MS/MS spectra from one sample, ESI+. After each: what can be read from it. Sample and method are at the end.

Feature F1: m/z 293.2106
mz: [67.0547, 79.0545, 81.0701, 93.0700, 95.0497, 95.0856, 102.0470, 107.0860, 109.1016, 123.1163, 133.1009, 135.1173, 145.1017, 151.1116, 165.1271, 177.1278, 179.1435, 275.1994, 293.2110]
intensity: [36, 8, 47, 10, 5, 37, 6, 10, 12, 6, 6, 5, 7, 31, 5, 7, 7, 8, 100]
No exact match. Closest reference: FA 18:3 ([M+H]+ 279.2319), shifted by +13.9793 (+O -H2). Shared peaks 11, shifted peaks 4. That gives C18H28O3 ([M+H]+). The formula is firmer than the structure. Observed at 5.8 min.
Peak formulas, by exact mass: 67.0547 C5H7+ | 79.0545 C6H7+ | 81.0701 C6H9+ | 93.0700 C7H9+ | 95.0497 C6H7O+ | 95.0856 C7H11+ | 107.0860 C8H11+ | 109.1016 C8H13+ | 123.1163 C9H15+ | 133.1009 C10H13+ | 135.1173 C10H15+ | 145.1017 C11H13+ | 151.1116 C10H15O+ | 165.1271 C11H17O+ | 177.1278 C12H17O+ | 293.2110 precursor

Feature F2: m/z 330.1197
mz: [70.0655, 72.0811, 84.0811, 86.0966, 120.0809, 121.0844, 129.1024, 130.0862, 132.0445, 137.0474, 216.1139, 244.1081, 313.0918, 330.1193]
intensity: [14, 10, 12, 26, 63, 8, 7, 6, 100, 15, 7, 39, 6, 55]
Formula only (level 4): C15H15N5O4, [M+H]+. Observed at 2.0 min.
Peak formulas, by exact mass: 70.0655 C4H8N+ | 72.0811 C4H10N+ | 84.0811 C5H10N+ | 120.0809 C8H10N+ | 132.0445 C8H6NO+ | 137.0474 C7H7NO2+• | 216.1139 C12H14N3O+ | 244.1081 C13H14N3O2+ (loss of C2H2N2O2) | 330.1193 precursor

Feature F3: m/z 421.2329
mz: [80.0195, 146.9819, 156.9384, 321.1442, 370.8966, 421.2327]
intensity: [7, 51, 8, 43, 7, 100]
Tri(butoxyethyl)phosphate, CCCCOCCOP(=O)(OCCOCCCC)OCCOCCCC or a close isomer (C18H39O7P, [M+Na]+). Class: Organic phosphoric acids and derivatives. Observed at 6.4 min.
Chance of each structure for C18H39O7P [M+Na]+: Tri(butoxyethyl)phosphate, CCCCOCCOP(=O)(OCCOCCCC)OCCOCCCC: 52% | 2-[2-(2-dodecoxyethoxy)ethoxy]ethyl dihydrogen phosphate, CCCCCCCCCCCCOCCOCCOCCOP(=O)(O)O: 7% | something else: 41%
Peak formulas, by exact mass: 146.9819 C2H5NaO4P+ | 321.1442 C12H27NaO6P+ | 421.2327 precursor

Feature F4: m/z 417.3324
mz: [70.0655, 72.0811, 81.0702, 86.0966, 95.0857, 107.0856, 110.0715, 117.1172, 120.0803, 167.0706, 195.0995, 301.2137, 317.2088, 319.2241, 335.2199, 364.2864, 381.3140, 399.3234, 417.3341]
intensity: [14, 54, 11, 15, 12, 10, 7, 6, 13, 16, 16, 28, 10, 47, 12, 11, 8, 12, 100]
Ion formula C22H45N2O5+; adduct and structure open. Observed at 3.8 min.
Peak formulas, by exact mass: 70.0655 C4H8N+ | 72.0811 C4H10N+ | 81.0702 C6H9+ | 86.0966 C5H12N+ | 95.0857 C7H11+ | 107.0856 C8H11+ | 120.0803 C8H10N+ | 167.0706 C9H11O3+ | 301.2137 C15H29N2O4+ | 317.2088 C15H29N2O5+ | 319.2241 C15H31N2O5+ (loss of C7H14) | 364.2864 C22H38NO3+ (loss of 2 H2O + NH3) | 399.3234 C22H43N2O4+ (loss of H2O) | 417.3341 precursor

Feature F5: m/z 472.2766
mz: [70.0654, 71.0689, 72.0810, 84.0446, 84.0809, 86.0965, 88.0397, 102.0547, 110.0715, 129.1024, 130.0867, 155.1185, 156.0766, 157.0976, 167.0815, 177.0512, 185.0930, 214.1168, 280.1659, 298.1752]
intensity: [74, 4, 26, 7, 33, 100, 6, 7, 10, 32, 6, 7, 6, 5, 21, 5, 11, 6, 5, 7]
C21H38N5O7+; most likely C21H37N5O7 as [M+H]+. No structure assigned. Class: Polypeptides. Observed at 2.1 min.
Chance of each structure for C21H37N5O7 [M+H]+: CCC(C)C(NC(=O)C(CO)NC(=O)C1CCCN1)C(=O)NC(C(=O)NCC(=O)O)C(C)C (in silico): 10% | CC(C)CC(NC(=O)C(CO)NC(=O)C1CCCN1)C(=O)NC(C(=O)NCC(=O)O)C(C)C (in silico): 3% | something else: 87%
Peak formulas, by exact mass: 70.0654 C4H8N+ | 72.0810 C4H10N+ | 84.0446 C4H6NO+ | 84.0809 C5H10N+ | 86.0965 C5H12N+ | 88.0397 C3H6NO2+ | 102.0547 C4H8NO2+ | 110.0715 C5H8N3+ | 129.1024 C6H13N2O+ | 130.0867 C6H12NO2+ | 155.1185 C8H15N2O+ | 156.0766 C6H10N3O2+ | 157.0976 C7H13N2O2+ | 167.0815 C8H11N2O2+ | 177.0512 C5H9N2O5+ | 185.0930 C8H13N2O3+ | 280.1659 C14H22N3O3+

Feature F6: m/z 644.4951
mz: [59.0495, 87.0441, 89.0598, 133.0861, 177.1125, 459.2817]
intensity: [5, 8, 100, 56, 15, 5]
Level 3: related to the [M+NH4]+ ion of Polidocanol, CCCCCCCCCCCCOCCOCCOCCOCCOCCOCCOCCOCCOCCO, with +C2H4O (+44.0262 Da). (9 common, 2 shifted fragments) So [M+NH4]+ of C32H66O11. The link is tentative. Observed at 6.8 min.
Peak formulas, by exact mass: 87.0441 C4H7O2+ | 89.0598 C4H9O2+ | 133.0861 C6H13O3+ | 177.1125 C8H17O4+ | 459.2817 C20H43O11+

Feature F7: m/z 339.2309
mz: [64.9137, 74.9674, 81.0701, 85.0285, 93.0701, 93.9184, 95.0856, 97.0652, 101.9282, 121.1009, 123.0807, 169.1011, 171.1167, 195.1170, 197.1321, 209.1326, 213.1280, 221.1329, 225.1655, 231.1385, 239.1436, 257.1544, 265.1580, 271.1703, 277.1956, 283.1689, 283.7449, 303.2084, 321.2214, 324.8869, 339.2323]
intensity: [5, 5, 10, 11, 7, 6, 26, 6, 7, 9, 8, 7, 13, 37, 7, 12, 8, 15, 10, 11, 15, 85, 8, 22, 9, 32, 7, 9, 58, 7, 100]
Tentative composition C23H31O2+. Observed at 4.2 min.
Peak formulas, by exact mass: 81.0701 C6H9+ | 85.0285 C4H5O2+ | 93.0701 C7H9+ | 95.0856 C7H11+ | 97.0652 C6H9O+ | 121.1009 C9H13+ | 123.0807 C8H11O+ | 169.1011 C13H13+ | 171.1167 C13H15+ | 195.1170 C15H15+ | 197.1321 C15H17+ | 209.1326 C16H17+ | 213.1280 C15H17O+ | 221.1329 C17H17+ | 231.1385 C15H19O2+ | 239.1436 C17H19O+ | 257.1544 C17H21O2+ (loss of C6H10) | 265.1580 C19H21O+ (loss of C4H10O) | 271.1703 C18H23O2+ (loss of C5H8) | 277.1956 C21H25+ (loss of C2H6O2) | 283.1689 C19H23O2+ (loss of C4H8) | 321.2214 C23H29O+ (loss of H2O) | 339.2323 precursor

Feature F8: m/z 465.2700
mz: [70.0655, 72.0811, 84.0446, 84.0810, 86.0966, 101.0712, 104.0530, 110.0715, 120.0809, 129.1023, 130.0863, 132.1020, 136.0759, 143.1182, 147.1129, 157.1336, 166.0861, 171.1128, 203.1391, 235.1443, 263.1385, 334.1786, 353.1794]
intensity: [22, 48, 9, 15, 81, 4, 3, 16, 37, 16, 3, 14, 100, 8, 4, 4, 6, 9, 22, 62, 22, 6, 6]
C23H37N4O6+; most likely C23H36N4O6 as [M+H]+. No structure assigned. Observed at 2.8 min.
Peak formulas, by exact mass: 70.0655 C4H8N+ | 72.0811 C4H10N+ | 84.0446 C4H6NO+ | 84.0810 C5H10N+ | 86.0966 C5H12N+ | 110.0715 C5H8N3+ | 120.0809 C8H10N+ | 129.1023 C6H13N2O+ | 132.1020 C6H14NO2+ | 136.0759 C8H10NO+ | 143.1182 C7H15N2O+ | 166.0861 C9H12NO2+ | 171.1128 C8H15N2O2+ | 203.1391 C9H19N2O3+ | 235.1443 C13H19N2O2+ | 263.1385 C14H19N2O3+

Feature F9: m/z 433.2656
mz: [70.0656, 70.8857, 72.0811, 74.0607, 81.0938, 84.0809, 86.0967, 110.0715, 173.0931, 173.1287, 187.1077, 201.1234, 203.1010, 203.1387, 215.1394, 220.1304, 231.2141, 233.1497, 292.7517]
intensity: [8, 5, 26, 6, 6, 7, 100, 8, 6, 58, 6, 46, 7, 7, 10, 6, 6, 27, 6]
C19H37N4O7+; most likely C19H36N4O7 as [M+H]+. No structure assigned. Observed at 1.3 min.
Peak formulas, by exact mass: 70.0656 C4H8N+ | 72.0811 C4H10N+ | 74.0607 C3H8NO+ | 84.0809 C5H10N+ | 86.0967 C5H12N+ | 110.0715 C5H8N3+ | 173.0931 C7H13N2O3+ | 173.1287 C8H17N2O2+ | 187.1077 C8H15N2O3+ | 201.1234 C9H17N2O3+ | 203.1387 C9H19N2O3+ | 215.1394 C10H19N2O3+ | 233.1497 C10H21N2O4+

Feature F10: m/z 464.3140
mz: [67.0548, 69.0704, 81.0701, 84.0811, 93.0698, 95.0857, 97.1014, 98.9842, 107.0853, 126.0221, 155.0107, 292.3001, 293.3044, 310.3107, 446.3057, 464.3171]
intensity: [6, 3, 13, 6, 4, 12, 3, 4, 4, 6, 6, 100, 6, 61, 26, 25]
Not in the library, but it fragments like LPE O-16:1 offset by +26.0157 = +C2H2. 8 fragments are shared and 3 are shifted. That gives C23H46NO6P ([M+H]+). Likely change: C2H2 more (two carbons and a double bond). The link is tentative. Observed at 6.4 min.
Peak formulas, by exact mass: 81.0701 C6H9+ | 84.0811 C5H10N+ | 95.0857 C7H11+ | 97.1014 C7H13+ | 98.9842 H4O4P+ | 107.0853 C8H11+ | 155.0107 C3H8O5P+ | 292.3001 C20H38N+ | 310.3107 C20H40NO+ | 464.3171 precursor

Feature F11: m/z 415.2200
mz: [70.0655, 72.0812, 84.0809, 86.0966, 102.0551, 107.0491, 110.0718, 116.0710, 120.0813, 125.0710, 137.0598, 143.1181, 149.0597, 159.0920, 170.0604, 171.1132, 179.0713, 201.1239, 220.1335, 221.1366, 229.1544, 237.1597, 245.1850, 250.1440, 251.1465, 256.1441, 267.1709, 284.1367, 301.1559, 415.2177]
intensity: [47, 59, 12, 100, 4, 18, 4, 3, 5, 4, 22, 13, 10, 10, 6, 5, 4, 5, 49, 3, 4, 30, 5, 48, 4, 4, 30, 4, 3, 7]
C23H31N2O5+; most likely C23H30N2O5 as [M+H]+. No structure assigned. Observed at 3.2 min.
Chance of each structure for C23H30N2O5 [M+H]+: COc1cc(CCC(=O)NCCCCNC(=O)CCc2ccc(O)cc2)ccc1O (in silico): 21% | something else: 79%
Peak formulas, by exact mass: 70.0655 C4H8N+ | 72.0812 C4H10N+ | 84.0809 C5H10N+ | 86.0966 C5H12N+ | 102.0551 C4H8NO2+ | 107.0491 C7H7O+ | 120.0813 C8H10N+ | 125.0710 C6H9N2O+ | 137.0598 C8H9O2+ | 143.1181 C7H15N2O+ | 149.0597 C9H9O2+ | 159.0920 C10H11N2+ | 170.0604 C11H8NO+ | 171.1132 C8H15N2O2+ | 179.0713 C10H11O3+ | 201.1239 C9H17N2O3+ | 220.1335 C13H18NO2+ | 229.1544 C11H21N2O3+ | 237.1597 C13H21N2O2+ | 250.1440 C14H20NO3+ | 267.1709 C14H23N2O3+

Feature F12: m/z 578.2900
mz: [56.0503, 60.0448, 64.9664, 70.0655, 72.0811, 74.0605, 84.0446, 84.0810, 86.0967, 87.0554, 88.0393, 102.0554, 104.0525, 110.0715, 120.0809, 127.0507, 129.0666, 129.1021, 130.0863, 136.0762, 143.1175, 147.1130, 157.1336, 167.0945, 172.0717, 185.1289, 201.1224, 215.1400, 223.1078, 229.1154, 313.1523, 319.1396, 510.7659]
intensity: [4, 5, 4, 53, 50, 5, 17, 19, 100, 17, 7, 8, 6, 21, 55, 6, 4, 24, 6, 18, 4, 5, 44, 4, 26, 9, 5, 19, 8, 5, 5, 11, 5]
C26H40N7O8+; most likely C26H39N7O8 as [M+H]+. No structure assigned. Class: Polypeptides. Observed at 2.6 min.
Peak formulas, by exact mass: 60.0448 C2H6NO+ | 70.0655 C4H8N+ | 72.0811 C4H10N+ | 74.0605 C3H8NO+ | 84.0446 C4H6NO+ | 84.0810 C5H10N+ | 86.0967 C5H12N+ | 87.0554 C3H7N2O+ | 88.0393 C3H6NO2+ | 102.0554 C4H8NO2+ | 110.0715 C5H8N3+ | 120.0809 C8H10N+ | 127.0507 C5H7N2O2+ | 129.1021 C6H13N2O+ | 130.0863 C6H12NO2+ | 136.0762 C8H10NO+ | 143.1175 C7H15N2O+ | 147.1130 C6H15N2O2+ | 157.1336 C8H17N2O+ | 172.0717 C6H10N3O3+ | 185.1289 C9H17N2O2+ | 215.1400 C10H19N2O3+ | 223.1078 C11H15N2O3+ | 229.1154 C5H17N4O6+

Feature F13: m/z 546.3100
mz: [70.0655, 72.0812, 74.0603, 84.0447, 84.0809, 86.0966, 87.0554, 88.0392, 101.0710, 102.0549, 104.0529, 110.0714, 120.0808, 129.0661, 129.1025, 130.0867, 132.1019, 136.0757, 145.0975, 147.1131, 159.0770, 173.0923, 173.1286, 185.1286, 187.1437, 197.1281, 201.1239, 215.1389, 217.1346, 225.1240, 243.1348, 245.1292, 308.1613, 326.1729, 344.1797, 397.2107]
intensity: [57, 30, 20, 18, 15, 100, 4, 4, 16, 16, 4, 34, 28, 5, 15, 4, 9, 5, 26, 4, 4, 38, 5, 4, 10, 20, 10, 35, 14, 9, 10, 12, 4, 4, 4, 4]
C24H44N5O9+; most likely C24H43N5O9 as [M+H]+. No structure assigned. Class: Carboxylic acids and derivatives. Observed at 2.8 min.
Peak formulas, by exact mass: 70.0655 C4H8N+ | 72.0812 C4H10N+ | 74.0603 C3H8NO+ | 84.0447 C4H6NO+ | 84.0809 C5H10N+ | 86.0966 C5H12N+ | 87.0554 C3H7N2O+ | 101.0710 C4H9N2O+ | 102.0549 C4H8NO2+ | 110.0714 C5H8N3+ | 120.0808 C8H10N+ | 129.0661 C5H9N2O2+ | 129.1025 C6H13N2O+ | 130.0867 C6H12NO2+ | 132.1019 C6H14NO2+ | 136.0757 C8H10NO+ | 145.0975 C6H13N2O2+ | 173.0923 C7H13N2O3+ | 173.1286 C8H17N2O2+ | 185.1286 C9H17N2O2+ | 187.1437 C9H19N2O2+ | 197.1281 C10H17N2O2+ | 201.1239 C9H17N2O3+ | 215.1389 C10H19N2O3+ | 217.1346 C13H17N2O+ | 225.1240 C11H17N2O3+ | 243.1348 C11H19N2O4+ | 245.1292 C14H17N2O2+ | 308.1613 C15H22N3O4+

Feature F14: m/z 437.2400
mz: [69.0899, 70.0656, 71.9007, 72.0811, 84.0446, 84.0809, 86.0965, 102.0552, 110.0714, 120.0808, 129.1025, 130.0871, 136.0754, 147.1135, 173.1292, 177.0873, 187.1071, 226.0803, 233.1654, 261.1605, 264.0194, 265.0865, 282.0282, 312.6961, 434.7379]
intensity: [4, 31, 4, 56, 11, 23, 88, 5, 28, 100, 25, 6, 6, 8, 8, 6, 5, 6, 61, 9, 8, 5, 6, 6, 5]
C21H33N4O6+; most likely C21H32N4O6 as [M+H]+. No structure assigned. Class: Polypeptides. Observed at 2.2 min.
Chance of each structure for C21H32N4O6 [M+H]+: CC(C)CC(NC(=O)C(N)Cc1ccccc1)C(=O)NC(C)C(=O)NC(CO)C(=O)O (in silico): 13% | CCC(C)C(NC(=O)C(N)Cc1ccccc1)C(=O)NC(C)C(=O)NC(CO)C(=O)O (in silico): 4% | something else: 83%
Peak formulas, by exact mass: 70.0656 C4H8N+ | 72.0811 C4H10N+ | 84.0446 C4H6NO+ | 84.0809 C5H10N+ | 86.0965 C5H12N+ | 102.0552 C4H8NO2+ | 110.0714 C5H8N3+ | 120.0808 C8H10N+ | 129.1025 C6H13N2O+ | 130.0871 C6H12NO2+ | 136.0754 C8H10NO+ | 147.1135 C6H15N2O2+ | 173.1292 C8H17N2O2+ | 177.0873 C6H13N2O4+ | 187.1071 C8H15N2O3+ | 233.1654 C14H21N2O+ | 261.1605 C15H21N2O2+

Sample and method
Organism: Mus musculus
MS platform: Q Exactive
Study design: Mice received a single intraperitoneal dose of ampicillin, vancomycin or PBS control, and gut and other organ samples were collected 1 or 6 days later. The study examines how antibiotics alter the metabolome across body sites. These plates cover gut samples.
Extract: methanol-water (1:1)
Material: caecum
Method: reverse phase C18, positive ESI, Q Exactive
Data set: ABX 3D Mouse Plates 1-16
Keywords: 3DMouse
